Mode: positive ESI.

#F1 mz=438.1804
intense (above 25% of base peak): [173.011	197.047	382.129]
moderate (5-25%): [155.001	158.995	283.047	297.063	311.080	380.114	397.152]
Unassigned. Eluted at 10.5 min.

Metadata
Organism: Mus musculus
Mass spectrometer: Q Exactive
Preparation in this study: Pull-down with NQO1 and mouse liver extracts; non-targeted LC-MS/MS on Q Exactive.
Run details: material: liver extract
Dataset: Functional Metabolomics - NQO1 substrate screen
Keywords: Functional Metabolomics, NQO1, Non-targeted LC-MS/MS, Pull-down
